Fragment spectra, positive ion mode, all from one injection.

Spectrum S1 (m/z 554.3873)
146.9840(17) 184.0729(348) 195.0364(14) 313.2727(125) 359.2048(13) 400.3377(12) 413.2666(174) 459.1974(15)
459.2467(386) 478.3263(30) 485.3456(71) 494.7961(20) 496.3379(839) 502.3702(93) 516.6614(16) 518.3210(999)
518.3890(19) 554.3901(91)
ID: Unassigned. Elutes at 1.5 min.

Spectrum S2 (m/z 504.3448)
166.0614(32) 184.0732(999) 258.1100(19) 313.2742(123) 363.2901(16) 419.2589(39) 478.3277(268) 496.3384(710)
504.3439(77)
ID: Likely formula C26H50NO6P ([M+H]+, ion C26H51NO6P+). Elutes at 1.6 min.
Peak assignments: 504.3439 C26H51NO6P+ precursor; 478.3277 C24H49NO6P+ (loss of C2H2); 313.2742 C19H37O3+; 184.0732 C5H15NO4P+

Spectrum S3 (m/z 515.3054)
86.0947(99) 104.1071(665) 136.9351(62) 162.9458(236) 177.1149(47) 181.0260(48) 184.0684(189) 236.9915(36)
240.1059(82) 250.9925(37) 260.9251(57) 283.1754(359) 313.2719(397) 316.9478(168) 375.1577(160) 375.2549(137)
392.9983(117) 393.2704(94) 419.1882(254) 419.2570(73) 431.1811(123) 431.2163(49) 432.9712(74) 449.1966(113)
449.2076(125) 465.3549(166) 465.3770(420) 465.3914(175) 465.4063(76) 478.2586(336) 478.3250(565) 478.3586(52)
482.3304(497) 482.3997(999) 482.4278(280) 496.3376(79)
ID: No confident match or formula. Elutes at 1.6 min.

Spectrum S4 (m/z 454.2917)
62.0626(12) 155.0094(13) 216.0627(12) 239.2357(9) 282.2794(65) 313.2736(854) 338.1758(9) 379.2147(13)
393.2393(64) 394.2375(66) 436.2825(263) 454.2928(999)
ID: LPE 16:0, C21H44NO7P, [M+H]+; lysophosphatidylethanolamine by its class-specific fragments. Elutes at 1.7 min.
Peak assignments: 454.2928 C21H45NO7P+ precursor; 436.2825 C21H43NO6P+ (loss of H2O); 394.2375 C18H37NO6P+ (loss of C3H8O); 393.2393 C19H38O6P+ (loss of C2H7NO); 313.2736 C19H37O3+; 282.2794 C18H36NO+

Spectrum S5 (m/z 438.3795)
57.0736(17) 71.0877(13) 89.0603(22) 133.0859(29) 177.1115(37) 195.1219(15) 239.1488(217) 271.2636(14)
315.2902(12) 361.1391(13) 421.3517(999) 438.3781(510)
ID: Likely formula C23H48O6 ([M+NH4]+, ion C23H52NO6+). Likely class: Organooxygen compounds. Elutes at 1.7 min.
Possible structures for C23H48O6 [M+NH4]+ (probability): 2-[2-[2-[2-(2-tridecoxyethoxy)ethoxy]ethoxy]ethoxy]ethanol, CCCCCCCCCCCCCOCCOCCOCCOCCOCCO, p=0.13; CC(C)CCCCCCCCCCOCCOCCOCCOCCOCCO, p=0.09; CCCCCCCCCCC(C)COCCOCCOCCOCCOCCO (in silico), p=0.03; something else, p=0.75
Peak assignments: 438.3781 C23H52NO6+ precursor; 421.3517 C23H49O6+ (loss of NH3); 239.1488 C10H23O6+

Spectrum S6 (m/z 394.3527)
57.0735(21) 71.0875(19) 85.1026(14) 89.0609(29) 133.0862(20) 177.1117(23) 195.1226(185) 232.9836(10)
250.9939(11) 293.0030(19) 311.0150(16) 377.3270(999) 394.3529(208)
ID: Likely formula C21H44O5 ([M+NH4]+, ion C21H48NO5+). Likely class: Organooxygen compounds. Elutes at 1.8 min.
Possible structures for C21H44O5 [M+NH4]+ (probability): 2-[2-[2-(2-tridecoxyethoxy)ethoxy]ethoxy]ethanol, CCCCCCCCCCCCCOCCOCCOCCOCCO, p=0.26; 2-[2-[2-[2-(11-methyldodecoxy)ethoxy]ethoxy]ethoxy]ethanol, CC(C)CCCCCCCCCCOCCOCCOCCOCCO, p=0.03; something else, p=0.71
Peak assignments: 394.3529 C21H48NO5+ precursor; 377.3270 C21H45O5+ (loss of NH3); 195.1226 C8H19O5+

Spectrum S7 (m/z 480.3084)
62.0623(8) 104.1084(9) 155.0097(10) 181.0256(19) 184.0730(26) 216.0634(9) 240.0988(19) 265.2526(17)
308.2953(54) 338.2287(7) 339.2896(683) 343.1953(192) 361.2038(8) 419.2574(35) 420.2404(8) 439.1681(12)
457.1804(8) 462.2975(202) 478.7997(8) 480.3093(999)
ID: Fragments are those of a lysophosphatidylethanolamine. Mass fits LPE 18:1, C23H46NO7P, as [M+H]+. Elutes at 1.8 min.
Peak assignments: 480.3093 C23H47NO7P+ precursor; 462.2975 C23H45NO6P+ (loss of H2O); 419.2574 C21H40O6P+ (loss of C2H7NO); 339.2896 C21H39O3+; 308.2953 C20H38NO+

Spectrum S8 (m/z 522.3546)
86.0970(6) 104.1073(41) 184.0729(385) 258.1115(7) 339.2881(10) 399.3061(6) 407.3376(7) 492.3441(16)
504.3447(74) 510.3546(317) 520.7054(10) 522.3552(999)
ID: LPC 18:1, C26H52NO7P, [M+H]+; lysophosphatidylcholine by its class-specific fragments. The chain is known only by its carbons and double bonds. Elutes at 1.9 min.
Peak assignments: 522.3552 C26H53NO7P+ precursor; 504.3447 C26H51NO6P+ (loss of H2O); 492.3441 C25H51NO6P+ (loss of CH2O); 184.0729 C5H15NO4P+; 104.1073 C5H14NO+

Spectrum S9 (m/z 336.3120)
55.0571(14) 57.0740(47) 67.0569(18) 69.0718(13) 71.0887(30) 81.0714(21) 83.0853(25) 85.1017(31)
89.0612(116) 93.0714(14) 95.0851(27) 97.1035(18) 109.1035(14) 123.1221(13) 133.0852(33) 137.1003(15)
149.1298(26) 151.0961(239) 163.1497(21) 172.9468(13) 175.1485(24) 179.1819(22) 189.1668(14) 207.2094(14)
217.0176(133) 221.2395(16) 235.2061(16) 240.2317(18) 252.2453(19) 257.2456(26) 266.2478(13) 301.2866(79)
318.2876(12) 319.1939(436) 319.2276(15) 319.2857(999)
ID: Unassigned. Elutes at 1.9 min.

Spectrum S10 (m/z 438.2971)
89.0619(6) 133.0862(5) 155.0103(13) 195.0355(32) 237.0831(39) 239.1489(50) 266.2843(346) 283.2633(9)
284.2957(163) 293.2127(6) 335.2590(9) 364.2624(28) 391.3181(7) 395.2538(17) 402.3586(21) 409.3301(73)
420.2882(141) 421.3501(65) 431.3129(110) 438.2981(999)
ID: [M+H]+ of C21H44NO6P. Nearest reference: LPE O-16:1; the fit is partial. Double-bond position and branching are not determined. Elutes at 2.0 min.
Peak assignments: 438.2981 C21H45NO6P+ precursor; 420.2882 C21H43NO5P+ (loss of H2O); 364.2624 C18H39NO4P+ (loss of C3H6O2); 284.2957 C18H38NO+; 266.2843 C18H36N+; 155.0103 C3H8O5P+

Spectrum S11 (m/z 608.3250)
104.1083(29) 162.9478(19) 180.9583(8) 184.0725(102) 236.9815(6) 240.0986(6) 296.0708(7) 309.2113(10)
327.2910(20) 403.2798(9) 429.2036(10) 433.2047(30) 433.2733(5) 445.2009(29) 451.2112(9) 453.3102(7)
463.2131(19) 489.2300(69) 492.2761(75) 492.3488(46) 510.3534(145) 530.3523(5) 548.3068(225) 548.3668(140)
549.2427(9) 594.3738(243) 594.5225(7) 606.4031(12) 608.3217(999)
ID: No annotation. Elutes at 2.0 min.

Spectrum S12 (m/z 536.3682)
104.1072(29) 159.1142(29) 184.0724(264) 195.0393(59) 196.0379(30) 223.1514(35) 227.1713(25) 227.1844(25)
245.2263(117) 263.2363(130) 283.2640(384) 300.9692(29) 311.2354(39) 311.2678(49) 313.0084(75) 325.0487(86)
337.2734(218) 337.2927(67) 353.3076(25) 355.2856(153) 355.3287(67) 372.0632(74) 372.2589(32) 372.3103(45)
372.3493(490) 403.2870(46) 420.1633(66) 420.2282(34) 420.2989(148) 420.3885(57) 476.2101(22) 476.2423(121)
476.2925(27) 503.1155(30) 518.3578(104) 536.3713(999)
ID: Lipid: LPC 19:1 (C27H54NO7P, [M+H]+). Elutes at 2.2 min.
Peak assignments: 536.3713 C27H55NO7P+ precursor; 403.2870 C25H39O4+; 372.3493 C22H46NO3+; 372.3103 C21H42NO4+; 355.2856 C21H39O4+; 337.2734 C21H37O3+; 311.2354 C15H36O4P+; 283.2640 C18H35O2+; 263.2363 C18H31O+; 245.2263 C18H29+; 196.0379 C5H11NO5P+; 184.0724 C5H15NO4P+; 104.1072 C5H14NO+

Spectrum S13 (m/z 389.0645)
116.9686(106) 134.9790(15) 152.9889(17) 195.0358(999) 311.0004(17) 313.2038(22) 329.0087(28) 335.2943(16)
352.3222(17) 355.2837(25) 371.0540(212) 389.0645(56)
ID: Unknown. Elutes at 2.2 min.

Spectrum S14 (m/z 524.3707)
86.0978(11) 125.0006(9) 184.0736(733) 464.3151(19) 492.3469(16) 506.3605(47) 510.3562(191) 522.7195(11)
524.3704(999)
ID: Composition C26H55NO7P+; not identified further. Likely class: Glycerophospholipids. Elutes at 2.2 min.
Peak assignments: 524.3704 C26H55NO7P+ precursor; 510.3562 C25H53NO7P+ (loss of CH2); 506.3605 C26H53NO6P+ (loss of H2O); 184.0736 C5H15NO4P+

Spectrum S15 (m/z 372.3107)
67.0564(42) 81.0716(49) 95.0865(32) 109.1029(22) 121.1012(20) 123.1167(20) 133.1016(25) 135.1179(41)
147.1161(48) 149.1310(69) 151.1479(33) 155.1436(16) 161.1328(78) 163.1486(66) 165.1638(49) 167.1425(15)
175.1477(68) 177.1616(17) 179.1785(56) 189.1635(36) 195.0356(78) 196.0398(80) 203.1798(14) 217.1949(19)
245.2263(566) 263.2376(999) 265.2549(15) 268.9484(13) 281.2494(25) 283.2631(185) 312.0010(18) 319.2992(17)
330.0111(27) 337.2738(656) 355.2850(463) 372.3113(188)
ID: Composition C21H42NO4+; not identified further. Elutes at 2.3 min.
Peak assignments: 372.3113 C21H42NO4+ precursor; 355.2850 C21H39O4+ (loss of NH3); 337.2738 C21H37O3+ (loss of H2O + NH3); 283.2631 C18H35O2+ (loss of C3H7NO2); 263.2376 C18H31O+; 245.2263 C18H29+; 179.1785 C13H23+; 175.1477 C13H19+; 165.1638 C12H21+; 163.1486 C12H19+; 161.1328 C12H17+; 147.1161 C11H15+; 135.1179 C10H15+

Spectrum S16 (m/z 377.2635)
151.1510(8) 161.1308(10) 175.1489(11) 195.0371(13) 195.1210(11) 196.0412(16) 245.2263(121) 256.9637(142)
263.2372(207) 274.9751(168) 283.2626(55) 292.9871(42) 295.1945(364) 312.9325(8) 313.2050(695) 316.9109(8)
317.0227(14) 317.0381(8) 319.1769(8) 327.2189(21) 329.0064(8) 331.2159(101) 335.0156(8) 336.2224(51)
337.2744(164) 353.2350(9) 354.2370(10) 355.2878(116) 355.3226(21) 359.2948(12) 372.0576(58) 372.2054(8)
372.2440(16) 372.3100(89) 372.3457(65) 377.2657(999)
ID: Not annotated. Elutes at 2.3 min.

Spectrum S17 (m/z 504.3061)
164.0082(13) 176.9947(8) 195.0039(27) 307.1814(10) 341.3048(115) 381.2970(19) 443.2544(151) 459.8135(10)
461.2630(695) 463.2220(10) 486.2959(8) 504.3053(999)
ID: LPE 18:0, C23H48NO7P, [M+Na]+ (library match). Elutes at 2.5 min.
Peak assignments: 504.3053 C23H48NNaO7P+ precursor; 461.2630 C21H43NaO7P+ (loss of C2H5N); 443.2544 C21H41NaO6P+ (loss of C2H7NO); 381.2970 C21H42NaO4+; 341.3048 C21H41O3+; 195.0039 C3H9NaO6P+; 164.0082 C2H8NNaO4P+

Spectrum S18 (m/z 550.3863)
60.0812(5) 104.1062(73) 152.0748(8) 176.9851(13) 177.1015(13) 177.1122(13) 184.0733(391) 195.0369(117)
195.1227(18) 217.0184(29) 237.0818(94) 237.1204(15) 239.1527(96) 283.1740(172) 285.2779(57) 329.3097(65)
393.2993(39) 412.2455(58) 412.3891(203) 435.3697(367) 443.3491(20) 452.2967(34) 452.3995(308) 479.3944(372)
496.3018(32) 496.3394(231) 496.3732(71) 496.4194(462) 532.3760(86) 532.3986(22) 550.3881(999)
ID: Fragments are those of a lysophosphatidylcholine. Mass fits LPC 20:1, C28H56NO7P, as [M+H]+. Elutes at 2.6 min.
Peak assignments: 550.3881 C28H57NO7P+ precursor; 532.3760 C28H55NO6P+ (loss of H2O); 496.3394 C24H51NO7P+ (loss of C4H6); 412.2455 C18H39NO7P+; 285.2779 C18H37O2+; 239.1527 C13H21NO3+•; 184.0733 C5H15NO4P+; 104.1062 C5H14NO+

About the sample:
Species: Rattus norvegicus
Preparation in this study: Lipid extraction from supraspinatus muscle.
Time: 60 days after surgery
Health: rotator cuff tear
Setting: right shoulder
Material: supraspinatus muscle
Project: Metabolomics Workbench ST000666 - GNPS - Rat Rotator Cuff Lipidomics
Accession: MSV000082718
